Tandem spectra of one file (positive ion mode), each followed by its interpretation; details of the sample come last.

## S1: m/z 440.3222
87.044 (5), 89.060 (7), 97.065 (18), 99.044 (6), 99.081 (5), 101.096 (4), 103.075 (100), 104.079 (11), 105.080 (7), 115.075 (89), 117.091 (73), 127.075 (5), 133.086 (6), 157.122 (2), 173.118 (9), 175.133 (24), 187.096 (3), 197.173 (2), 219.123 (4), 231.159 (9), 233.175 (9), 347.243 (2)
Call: C21H46NO8+; most likely C21H42O8 as [M+NH4]+. No structure assigned. Confidence 0.95. It comes off at 441 s.
Annotated peaks: m/z 87.044 C4H7O2+ | m/z 89.060 C4H9O2+ | m/z 97.065 C6H9O+ | m/z 99.044 C5H7O2+ | m/z 99.081 C6H11O+ | m/z 103.075 C5H11O2+ | m/z 115.075 C6H11O2+ | m/z 117.091 C6H13O2+ | m/z 127.075 C7H11O2+ | m/z 133.086 C6H13O3+ | m/z 173.118 C9H17O3+ | m/z 175.133 C9H19O3+ | m/z 219.123 C10H19O5+ | m/z 231.159 C12H23O4+ | m/z 233.175 C12H25O4+

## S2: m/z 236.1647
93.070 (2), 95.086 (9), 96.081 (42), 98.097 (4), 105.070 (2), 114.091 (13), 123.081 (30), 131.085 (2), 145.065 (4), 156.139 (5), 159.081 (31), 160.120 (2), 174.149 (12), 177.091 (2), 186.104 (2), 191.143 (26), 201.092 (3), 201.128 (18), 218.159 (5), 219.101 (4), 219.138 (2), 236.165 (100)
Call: Ion formula C14H22NO2+; adduct and structure open. Confidence 0.99. It comes off at 431 s.
Annotated peaks: m/z 93.070 C7H9+ | m/z 95.086 C7H11+ | m/z 96.081 C6H10N+ | m/z 98.097 C6H12N+ | m/z 105.070 C8H9+ | m/z 114.091 C6H12NO+ | m/z 123.081 C8H11O+ | m/z 131.085 C10H11+ | m/z 156.139 C9H18NO+ | m/z 159.081 C11H11O+ | m/z 177.091 C11H13O2+ | m/z 191.143 C13H19O+ | m/z 201.128 C14H17O+ | m/z 219.138 C14H19O2+ | m/z 236.165 C14H22NO2+ (precursor)

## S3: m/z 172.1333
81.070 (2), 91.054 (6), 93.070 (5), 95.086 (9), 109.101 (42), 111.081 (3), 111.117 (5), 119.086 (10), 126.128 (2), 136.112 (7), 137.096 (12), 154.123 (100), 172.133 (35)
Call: Neutral formula C9H17NO2 ([M+H]+); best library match gabapentin, SMILES C1CCCC(CN)(CC(=O)O)C1. (Organic acids and derivatives > Carboxylic acids and derivatives). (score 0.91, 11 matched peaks). It comes off at 447 s.
Annotated peaks: m/z 81.070 C6H9+ | m/z 91.054 C7H7+ | m/z 93.070 C7H9+ | m/z 95.086 C7H11+ | m/z 109.101 C8H13+ | m/z 119.086 C9H11+ | m/z 126.128 C8H16N+ | m/z 136.112 C9H14N+ | m/z 137.096 C9H13O+ | m/z 154.123 C9H16NO+ | m/z 172.133 C9H18NO2+ (precursor)

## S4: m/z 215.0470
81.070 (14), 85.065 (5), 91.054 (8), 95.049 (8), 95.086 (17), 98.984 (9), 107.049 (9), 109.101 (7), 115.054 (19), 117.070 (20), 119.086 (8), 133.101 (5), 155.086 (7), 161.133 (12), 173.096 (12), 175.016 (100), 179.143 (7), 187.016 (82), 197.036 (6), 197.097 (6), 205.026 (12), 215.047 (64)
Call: Ion formula C9H12O4P+; adduct and structure open. Confidence 0.97. It comes off at 434 s.
Annotated peaks: m/z 81.070 C6H9+ | m/z 85.065 C5H9O+ | m/z 91.054 C7H7+ | m/z 95.049 C6H7O+ | m/z 95.086 C7H11+ | m/z 98.984 H4O4P+ | m/z 107.049 C7H7O+ | m/z 115.054 C9H7+ | m/z 117.070 C9H9+ | m/z 119.086 C9H11+ | m/z 175.016 C6H8O4P+ | m/z 187.016 C7H8O4P+ | m/z 197.036 C9H10O3P+ | m/z 215.047 C9H12O4P+ (precursor)

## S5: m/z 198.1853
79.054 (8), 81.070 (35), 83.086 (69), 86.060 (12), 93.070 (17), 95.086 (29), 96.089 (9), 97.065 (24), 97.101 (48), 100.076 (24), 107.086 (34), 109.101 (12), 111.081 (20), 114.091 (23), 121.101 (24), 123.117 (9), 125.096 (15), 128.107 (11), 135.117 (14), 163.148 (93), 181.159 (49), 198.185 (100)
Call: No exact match. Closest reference: 3-hydroxylauric acid, CCCCCCCCCC(O)CC(=O)O ([M+H-H2O]+ 199.1693), shifted by -0.9840 (+HN -O). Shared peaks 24, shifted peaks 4. That gives C12H24NO+. Likely change: O replaced by NH (such as acid to amide). It comes off at 448 s.
Annotated peaks: m/z 79.054 C6H7+ | m/z 81.070 C6H9+ | m/z 83.086 C6H11+ | m/z 86.060 C4H8NO+ | m/z 93.070 C7H9+ | m/z 95.086 C7H11+ | m/z 97.065 C6H9O+ | m/z 97.101 C7H13+ | m/z 100.076 C5H10NO+ | m/z 107.086 C8H11+ | m/z 109.101 C8H13+ | m/z 111.081 C7H11O+ | m/z 114.091 C6H12NO+ | m/z 121.101 C9H13+ | m/z 123.117 C9H15+ | m/z 125.096 C8H13O+ | m/z 128.107 C7H14NO+ | m/z 135.117 C10H15+ | m/z 163.148 C12H19+ | m/z 181.159 C12H21O+ | m/z 198.185 C12H24NO+ (precursor)

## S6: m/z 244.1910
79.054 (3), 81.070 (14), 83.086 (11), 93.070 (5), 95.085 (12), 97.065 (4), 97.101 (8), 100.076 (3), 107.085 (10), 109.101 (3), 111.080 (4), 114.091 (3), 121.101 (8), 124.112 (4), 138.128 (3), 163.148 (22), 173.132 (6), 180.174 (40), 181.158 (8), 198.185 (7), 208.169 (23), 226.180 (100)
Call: C13H26NO3+; most likely C13H25NO3 as [M+H]+. No structure assigned. Likely class: Fatty Acyls. Confidence 0.99. It comes off at 446 s.
Annotated peaks: m/z 81.070 C6H9+ | m/z 83.086 C6H11+ | m/z 93.070 C7H9+ | m/z 95.085 C7H11+ | m/z 97.101 C7H13+ | m/z 107.085 C8H11+ | m/z 121.101 C9H13+ | m/z 124.112 C8H14N+ | m/z 163.148 C12H19+ | m/z 173.132 C13H17+ | m/z 180.174 C12H22N+ | m/z 181.158 C12H21O+ | m/z 198.185 C12H24NO+ | m/z 208.169 C13H22NO+ | m/z 226.180 C13H24NO2+
Ranked candidates for C13H25NO3 [M+H]+: 13-amino-13-oxotridecanoic acid, NC(=O)CCCCCCCCCCCC(=O)O (in silico): 0.21 | not listed: 0.79

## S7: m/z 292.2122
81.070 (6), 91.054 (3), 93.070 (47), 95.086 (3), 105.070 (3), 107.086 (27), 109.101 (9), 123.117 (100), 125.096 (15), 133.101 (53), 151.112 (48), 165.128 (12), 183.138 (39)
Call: Ion formula C14H30NO5+; adduct and structure open. Confidence 0.96. It comes off at 450 s.
Annotated peaks: m/z 81.070 C6H9+ | m/z 93.070 C7H9+ | m/z 107.086 C8H11+ | m/z 109.101 C8H13+ | m/z 123.117 C9H15+ | m/z 125.096 C8H13O+ | m/z 133.101 C10H13+ | m/z 151.112 C10H15O+ | m/z 165.128 C11H17O+ | m/z 183.138 C11H19O2+

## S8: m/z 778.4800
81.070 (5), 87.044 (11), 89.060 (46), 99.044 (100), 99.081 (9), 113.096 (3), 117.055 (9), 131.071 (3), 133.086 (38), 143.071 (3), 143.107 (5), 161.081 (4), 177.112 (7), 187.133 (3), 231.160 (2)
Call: C35H72NO17+; most likely C35H68O17 as [M+NH4]+. No structure assigned. Confidence 0.99. It comes off at 430 s.
Annotated peaks: m/z 81.070 C6H9+ | m/z 87.044 C4H7O2+ | m/z 89.060 C4H9O2+ | m/z 99.044 C5H7O2+ | m/z 99.081 C6H11O+ | m/z 117.055 C5H9O3+ | m/z 133.086 C6H13O3+ | m/z 143.107 C8H15O2+ | m/z 177.112 C8H17O4+
Ranked candidates for C35H68O17 [M+NH4]+: C#CCOCCOCCOCCOCCOCCOCCOCCOCCOCCOCCOCCOCCOCCOCCOCCOCCO: 0.16 | not listed: 0.84

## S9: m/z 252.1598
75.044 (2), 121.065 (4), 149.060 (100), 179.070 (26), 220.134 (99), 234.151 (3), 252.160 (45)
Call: C14H22NO3+; most likely C14H21NO3 as [M+H]+. No structure assigned. Likely class: Benzene and substituted derivatives. Confidence 1.00. It comes off at 444 s.
Annotated peaks: m/z 149.060 C9H9O2+ | m/z 179.070 C10H11O3+ | m/z 220.134 C13H18NO2+ | m/z 252.160 C14H22NO3+ (precursor)
Ranked candidates for C14H21NO3 [M+H]+: CCN(CC)C(=O)c1cccc(C(OC)OC)c1 (in silico): 0.14 | N,N-diethyl-4-methoxy-3-(methoxymethyl)benzamide, CCN(CC)C(=O)c1ccc(OC)c(COC)c1: 0.04 | not listed: 0.82

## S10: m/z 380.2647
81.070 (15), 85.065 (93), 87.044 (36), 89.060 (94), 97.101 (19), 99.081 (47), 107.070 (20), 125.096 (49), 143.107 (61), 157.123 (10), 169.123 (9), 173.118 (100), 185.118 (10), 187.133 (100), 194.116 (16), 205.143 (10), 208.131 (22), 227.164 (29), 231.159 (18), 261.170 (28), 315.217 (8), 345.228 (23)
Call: C18H38NO7+; most likely C18H34O7 as [M+NH4]+. No structure assigned. Confidence 0.96. It comes off at 454 s.
Annotated peaks: m/z 81.070 C6H9+ | m/z 85.065 C5H9O+ | m/z 87.044 C4H7O2+ | m/z 89.060 C4H9O2+ | m/z 97.101 C7H13+ | m/z 99.081 C6H11O+ | m/z 107.070 C4H11O3+ | m/z 125.096 C8H13O+ | m/z 143.107 C8H15O2+ | m/z 157.123 C9H17O2+ | m/z 169.123 C10H17O2+ | m/z 173.118 C9H17O3+ | m/z 185.118 C10H17O3+ | m/z 187.133 C10H19O3+ | m/z 205.143 C10H21O4+ | m/z 231.159 C12H23O4+ | m/z 261.170 C13H25O5+ | m/z 315.217 C17H31O5+ | m/z 345.228 C18H33O6+

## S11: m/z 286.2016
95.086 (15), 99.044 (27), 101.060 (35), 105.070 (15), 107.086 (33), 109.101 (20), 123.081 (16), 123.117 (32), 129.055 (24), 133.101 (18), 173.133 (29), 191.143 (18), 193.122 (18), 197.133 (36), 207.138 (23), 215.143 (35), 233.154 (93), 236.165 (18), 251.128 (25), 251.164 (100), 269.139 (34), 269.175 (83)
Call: Ion formula C15H28NO4+; adduct and structure open. Confidence 1.00. It comes off at 433 s.
Annotated peaks: m/z 95.086 C7H11+ | m/z 99.044 C5H7O2+ | m/z 101.060 C5H9O2+ | m/z 105.070 C8H9+ | m/z 107.086 C8H11+ | m/z 109.101 C8H13+ | m/z 123.081 C8H11O+ | m/z 123.117 C9H15+ | m/z 129.055 C6H9O3+ | m/z 133.101 C10H13+ | m/z 173.133 C13H17+ | m/z 191.143 C13H19O+ | m/z 193.122 C12H17O2+ | m/z 197.133 C15H17+ | m/z 207.138 C13H19O2+ | m/z 215.143 C15H19O+ | m/z 233.154 C15H21O2+ | m/z 236.165 C14H22NO2+ | m/z 251.164 C15H23O3+ | m/z 269.175 C15H25O4+

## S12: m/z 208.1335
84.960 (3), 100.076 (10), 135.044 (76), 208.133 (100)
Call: Ion formula C12H18NO2+; adduct and structure open. Likely class: Benzene and substituted derivatives. Confidence 1.00. It comes off at 443 s.
Annotated peaks: m/z 100.076 C5H10NO+ | m/z 135.044 C8H7O2+ | m/z 208.133 C12H18NO2+ (precursor)

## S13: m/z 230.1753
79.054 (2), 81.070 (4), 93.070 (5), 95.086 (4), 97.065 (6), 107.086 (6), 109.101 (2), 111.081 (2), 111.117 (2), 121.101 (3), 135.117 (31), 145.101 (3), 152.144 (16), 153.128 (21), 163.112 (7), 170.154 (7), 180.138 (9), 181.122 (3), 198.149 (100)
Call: C12H24NO3+; most likely C12H23NO3 as [M+H]+. No structure assigned. Likely class: Fatty Acyls. Confidence 1.00. It comes off at 452 s.
Annotated peaks: m/z 93.070 C7H9+ | m/z 97.065 C6H9O+ | m/z 107.086 C8H11+ | m/z 135.117 C10H15+ | m/z 152.144 C10H18N+ | m/z 153.128 C10H17O+ | m/z 163.112 C11H15O+ | m/z 170.154 C10H20NO+ | m/z 180.138 C11H18NO+ | m/z 198.149 C11H20NO2+

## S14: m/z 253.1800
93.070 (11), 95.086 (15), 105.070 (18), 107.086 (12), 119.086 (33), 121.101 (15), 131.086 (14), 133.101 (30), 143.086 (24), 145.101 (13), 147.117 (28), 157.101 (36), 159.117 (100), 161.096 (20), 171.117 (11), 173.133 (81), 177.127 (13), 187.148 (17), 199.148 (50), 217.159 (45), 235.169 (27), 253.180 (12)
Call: Ion formula C15H25O3+; adduct and structure open. Confidence 1.00. It comes off at 449 s.
Annotated peaks: m/z 93.070 C7H9+ | m/z 95.086 C7H11+ | m/z 105.070 C8H9+ | m/z 107.086 C8H11+ | m/z 119.086 C9H11+ | m/z 121.101 C9H13+ | m/z 131.086 C10H11+ | m/z 133.101 C10H13+ | m/z 147.117 C11H15+ | m/z 157.101 C12H13+ | m/z 159.117 C12H15+ | m/z 171.117 C13H15+ | m/z 173.133 C13H17+ | m/z 177.127 C12H17O+ | m/z 187.148 C14H19+ | m/z 199.148 C15H19+ | m/z 217.159 C15H21O+ | m/z 235.169 C15H23O2+ | m/z 253.180 C15H25O3+ (precursor)

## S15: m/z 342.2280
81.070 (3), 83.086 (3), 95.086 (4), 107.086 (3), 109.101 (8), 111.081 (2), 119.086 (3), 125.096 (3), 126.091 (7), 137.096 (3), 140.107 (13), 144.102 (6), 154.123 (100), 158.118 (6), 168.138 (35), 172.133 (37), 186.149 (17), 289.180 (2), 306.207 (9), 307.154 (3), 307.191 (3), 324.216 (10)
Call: Ion formula C18H32NO5+; adduct and structure open. Confidence 0.99. It comes off at 443 s.
Annotated peaks: m/z 109.101 C8H13+ | m/z 126.091 C7H12NO+ | m/z 140.107 C8H14NO+ | m/z 144.102 C7H14NO2+ | m/z 154.123 C9H16NO+ | m/z 158.118 C8H16NO2+ | m/z 168.138 C10H18NO+ | m/z 172.133 C9H18NO2+ | m/z 186.149 C10H20NO2+ | m/z 306.207 C18H28NO3+ | m/z 324.216 C18H30NO4+

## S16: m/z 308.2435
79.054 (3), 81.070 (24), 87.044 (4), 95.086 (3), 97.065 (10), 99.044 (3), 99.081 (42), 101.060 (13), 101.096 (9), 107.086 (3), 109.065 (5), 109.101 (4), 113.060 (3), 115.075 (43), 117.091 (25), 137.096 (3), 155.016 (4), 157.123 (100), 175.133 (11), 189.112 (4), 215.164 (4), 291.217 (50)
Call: C15H34NO5+; most likely C15H30O5 as [M+NH4]+. No structure assigned. Confidence 0.90. It comes off at 454 s.
Annotated peaks: m/z 81.070 C6H9+ | m/z 97.065 C6H9O+ | m/z 99.081 C6H11O+ | m/z 101.060 C5H9O2+ | m/z 101.096 C6H13O+ | m/z 109.065 C7H9O+ | m/z 115.075 C6H11O2+ | m/z 117.091 C6H13O2+ | m/z 157.123 C9H17O2+ | m/z 175.133 C9H19O3+ | m/z 291.217 C15H31O5+

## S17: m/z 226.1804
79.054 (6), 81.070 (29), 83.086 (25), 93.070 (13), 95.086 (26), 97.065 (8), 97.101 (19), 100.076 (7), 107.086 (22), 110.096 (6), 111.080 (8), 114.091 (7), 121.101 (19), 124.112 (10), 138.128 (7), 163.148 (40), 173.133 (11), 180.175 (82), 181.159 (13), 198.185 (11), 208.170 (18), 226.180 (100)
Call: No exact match. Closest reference: Brassylic acid, O=C(O)CCCCCCCCCCCC(=O)O ([M+H-H2O]+ 227.1642), shifted by -0.9840 (+HN -O). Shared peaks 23, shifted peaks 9. Ion formula C13H24NO2+. Suggests O replaced by NH (such as acid to amide). The scaffold is a hypothesis. It comes off at 445 s.
Annotated peaks: m/z 79.054 C6H7+ | m/z 81.070 C6H9+ | m/z 83.086 C6H11+ | m/z 93.070 C7H9+ | m/z 95.086 C7H11+ | m/z 97.065 C6H9O+ | m/z 97.101 C7H13+ | m/z 100.076 C5H10NO+ | m/z 107.086 C8H11+ | m/z 110.096 C7H12N+ | m/z 111.080 C7H11O+ | m/z 114.091 C6H12NO+ | m/z 121.101 C9H13+ | m/z 124.112 C8H14N+ | m/z 138.128 C9H16N+ | m/z 163.148 C12H19+ | m/z 173.133 C13H17+ | m/z 180.175 C12H22N+ | m/z 181.159 C12H21O+ | m/z 208.170 C13H22NO+ | m/z 226.180 C13H24NO2+ (precursor)

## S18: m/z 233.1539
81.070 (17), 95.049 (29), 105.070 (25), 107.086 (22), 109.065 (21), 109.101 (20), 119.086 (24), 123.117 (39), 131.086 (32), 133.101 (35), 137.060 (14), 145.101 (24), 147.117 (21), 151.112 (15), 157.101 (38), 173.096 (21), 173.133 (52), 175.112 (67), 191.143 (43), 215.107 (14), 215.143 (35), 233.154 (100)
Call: Ion formula C15H21O2+; adduct and structure open. Confidence 1.00. It comes off at 431 s.
Annotated peaks: m/z 81.070 C6H9+ | m/z 95.049 C6H7O+ | m/z 105.070 C8H9+ | m/z 107.086 C8H11+ | m/z 109.065 C7H9O+ | m/z 109.101 C8H13+ | m/z 119.086 C9H11+ | m/z 123.117 C9H15+ | m/z 131.086 C10H11+ | m/z 133.101 C10H13+ | m/z 137.060 C8H9O2+ | m/z 145.101 C11H13+ | m/z 147.117 C11H15+ | m/z 151.112 C10H15O+ | m/z 157.101 C12H13+ | m/z 173.096 C12H13O+ | m/z 173.133 C13H17+ | m/z 175.112 C12H15O+ | m/z 191.143 C13H19O+ | m/z 215.143 C15H19O+ | m/z 233.154 C15H21O2+ (precursor)

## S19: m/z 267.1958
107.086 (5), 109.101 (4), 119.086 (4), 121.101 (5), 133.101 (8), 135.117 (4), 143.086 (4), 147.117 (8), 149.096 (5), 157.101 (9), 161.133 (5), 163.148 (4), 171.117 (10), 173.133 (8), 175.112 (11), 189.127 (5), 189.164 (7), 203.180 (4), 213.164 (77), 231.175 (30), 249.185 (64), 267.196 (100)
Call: C16H27O3+; most likely C16H26O3 as [M+H]+. No structure assigned. Confidence 0.95. It comes off at 443 s.
Annotated peaks: m/z 107.086 C8H11+ | m/z 109.101 C8H13+ | m/z 119.086 C9H11+ | m/z 121.101 C9H13+ | m/z 133.101 C10H13+ | m/z 135.117 C10H15+ | m/z 143.086 C11H11+ | m/z 147.117 C11H15+ | m/z 149.096 C10H13O+ | m/z 161.133 C12H17+ | m/z 163.148 C12H19+ | m/z 171.117 C13H15+ | m/z 173.133 C13H17+ | m/z 189.127 C13H17O+ | m/z 189.164 C14H21+ | m/z 203.180 C15H23+ | m/z 213.164 C16H21+ | m/z 231.175 C16H23O+ | m/z 249.185 C16H25O2+ | m/z 267.196 C16H27O3+ (precursor)

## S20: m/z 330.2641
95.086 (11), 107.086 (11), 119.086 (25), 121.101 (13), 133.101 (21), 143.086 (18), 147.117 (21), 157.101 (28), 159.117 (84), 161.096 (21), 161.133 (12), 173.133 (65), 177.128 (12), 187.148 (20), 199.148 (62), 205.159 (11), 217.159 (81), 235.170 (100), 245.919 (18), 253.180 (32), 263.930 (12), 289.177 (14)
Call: C18H36NO4+; most likely C18H32O4 as [M+NH4]+. No structure assigned. Confidence 0.90. It comes off at 450 s.
Annotated peaks: m/z 95.086 C7H11+ | m/z 107.086 C8H11+ | m/z 119.086 C9H11+ | m/z 121.101 C9H13+ | m/z 133.101 C10H13+ | m/z 143.086 C11H11+ | m/z 147.117 C11H15+ | m/z 157.101 C12H13+ | m/z 159.117 C12H15+ | m/z 161.096 C11H13O+ | m/z 161.133 C12H17+ | m/z 173.133 C13H17+ | m/z 177.128 C12H17O+ | m/z 199.148 C15H19+ | m/z 217.159 C15H21O+ | m/z 235.170 C15H23O2+ | m/z 253.180 C15H25O3+

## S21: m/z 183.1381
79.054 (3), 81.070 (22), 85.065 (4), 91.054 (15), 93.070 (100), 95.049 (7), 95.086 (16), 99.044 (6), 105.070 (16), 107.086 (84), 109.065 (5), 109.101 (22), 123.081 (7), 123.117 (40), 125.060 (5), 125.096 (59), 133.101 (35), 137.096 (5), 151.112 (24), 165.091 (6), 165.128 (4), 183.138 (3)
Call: Ion formula C11H19O2+; adduct and structure open. Confidence 1.00. It comes off at 451 s.
Annotated peaks: m/z 81.070 C6H9+ | m/z 91.054 C7H7+ | m/z 93.070 C7H9+ | m/z 95.049 C6H7O+ | m/z 95.086 C7H11+ | m/z 99.044 C5H7O2+ | m/z 105.070 C8H9+ | m/z 107.086 C8H11+ | m/z 109.065 C7H9O+ | m/z 109.101 C8H13+ | m/z 123.081 C8H11O+ | m/z 123.117 C9H15+ | m/z 125.060 C7H9O2+ | m/z 125.096 C8H13O+ | m/z 133.101 C10H13+ | m/z 137.096 C9H13O+ | m/z 151.112 C10H15O+ | m/z 183.138 C11H19O2+ (precursor)

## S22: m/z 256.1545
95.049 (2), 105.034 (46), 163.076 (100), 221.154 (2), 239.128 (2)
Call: Ion formula C13H22NO4+; adduct and structure open. Likely class: Benzene and substituted derivatives. Confidence 1.00. It comes off at 447 s.
Annotated peaks: m/z 105.034 C7H5O+ | m/z 163.076 C10H11O2+

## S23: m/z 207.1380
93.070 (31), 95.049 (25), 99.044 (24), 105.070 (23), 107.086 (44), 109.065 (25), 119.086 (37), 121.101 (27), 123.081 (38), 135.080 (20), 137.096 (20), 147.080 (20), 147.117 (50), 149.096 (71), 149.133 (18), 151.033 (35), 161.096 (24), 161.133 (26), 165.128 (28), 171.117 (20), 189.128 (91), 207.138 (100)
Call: C13H19O2+; most likely C13H18O2 as [M+H]+. No structure assigned. Confidence 0.78. It comes off at 437 s.
Annotated peaks: m/z 93.070 C7H9+ | m/z 95.049 C6H7O+ | m/z 99.044 C5H7O2+ | m/z 105.070 C8H9+ | m/z 107.086 C8H11+ | m/z 109.065 C7H9O+ | m/z 119.086 C9H11+ | m/z 121.101 C9H13+ | m/z 123.081 C8H11O+ | m/z 135.080 C9H11O+ | m/z 137.096 C9H13O+ | m/z 147.080 C10H11O+ | m/z 147.117 C11H15+ | m/z 149.096 C10H13O+ | m/z 149.133 C11H17+ | m/z 161.096 C11H13O+ | m/z 161.133 C12H17+ | m/z 165.128 C11H17O+ | m/z 171.117 C13H15+ | m/z 189.128 C13H17O+ | m/z 207.138 C13H19O2+ (precursor)
Ranked candidates for C13H18O2 [M+H]+: 4-Oxo-b-ionone, CC(=O)C=CC1=C(C)C(=O)CCC1(C)C: 0.07 | CC1=CCC2(O1)C(C)=CC(=O)CC2(C)C: 0.06 | 3,5,5-trimethyl-4-[(E)-3-oxobut-1-enyl]cyclohex-3-en-1-one, CC(=O)C=CC1=C(C)CC(=O)CC1(C)C: 0.05 | not listed: 0.82

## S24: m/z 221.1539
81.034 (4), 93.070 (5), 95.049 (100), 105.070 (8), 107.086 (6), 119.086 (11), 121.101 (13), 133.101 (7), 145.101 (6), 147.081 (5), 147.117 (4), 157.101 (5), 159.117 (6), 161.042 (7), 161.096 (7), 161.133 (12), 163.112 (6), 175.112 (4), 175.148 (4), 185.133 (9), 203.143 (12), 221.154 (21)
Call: Ion formula C14H21O2+; adduct and structure open. Confidence 1.00. It comes off at 454 s.
Annotated peaks: m/z 81.034 C5H5O+ | m/z 93.070 C7H9+ | m/z 95.049 C6H7O+ | m/z 105.070 C8H9+ | m/z 107.086 C8H11+ | m/z 119.086 C9H11+ | m/z 121.101 C9H13+ | m/z 133.101 C10H13+ | m/z 145.101 C11H13+ | m/z 147.081 C10H11O+ | m/z 147.117 C11H15+ | m/z 157.101 C12H13+ | m/z 159.117 C12H15+ | m/z 161.096 C11H13O+ | m/z 161.133 C12H17+ | m/z 163.112 C11H15O+ | m/z 175.112 C12H15O+ | m/z 175.148 C13H19+ | m/z 185.133 C14H17+ | m/z 203.143 C14H19O+ | m/z 221.154 C14H21O2+ (precursor)

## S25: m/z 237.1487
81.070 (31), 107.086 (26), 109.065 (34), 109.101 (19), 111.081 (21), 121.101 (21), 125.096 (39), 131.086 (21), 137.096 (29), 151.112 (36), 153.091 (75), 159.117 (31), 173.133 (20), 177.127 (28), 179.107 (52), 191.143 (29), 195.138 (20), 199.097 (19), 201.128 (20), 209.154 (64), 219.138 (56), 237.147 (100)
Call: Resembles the [M+H-2H2O]+ spectrum of Dihydroartemisinin (CC1CCC2C(C)C(O)OC3OC4(C)CCC1C32OO4, m/z 249.1485); the precursor differs by -C. 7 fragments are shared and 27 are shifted. Ion formula C14H21O3+. Treat the relationship as a lead only. It comes off at 440 s.
Annotated peaks: m/z 81.070 C6H9+ | m/z 107.086 C8H11+ | m/z 109.065 C7H9O+ | m/z 109.101 C8H13+ | m/z 111.081 C7H11O+ | m/z 121.101 C9H13+ | m/z 131.086 C10H11+ | m/z 137.096 C9H13O+ | m/z 151.112 C10H15O+ | m/z 159.117 C12H15+ | m/z 173.133 C13H17+ | m/z 177.127 C12H17O+ | m/z 179.107 C11H15O2+ | m/z 191.143 C13H19O+ | m/z 201.128 C14H17O+ | m/z 209.154 C13H21O2+ | m/z 219.138 C14H19O2+ | m/z 237.147 C14H21O3+ (precursor)

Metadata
Source given for the study: environmental samples
MS platform: Q Exactive
Study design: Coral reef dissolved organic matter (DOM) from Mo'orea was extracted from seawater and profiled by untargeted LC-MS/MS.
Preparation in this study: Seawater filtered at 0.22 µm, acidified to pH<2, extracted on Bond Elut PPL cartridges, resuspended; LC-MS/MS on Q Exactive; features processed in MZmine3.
Material: seawater DOM (PPL extract)
Setting: coral reef, Mo'orea
Method: Q Exactive LC-MS/MS, PPL extract
Data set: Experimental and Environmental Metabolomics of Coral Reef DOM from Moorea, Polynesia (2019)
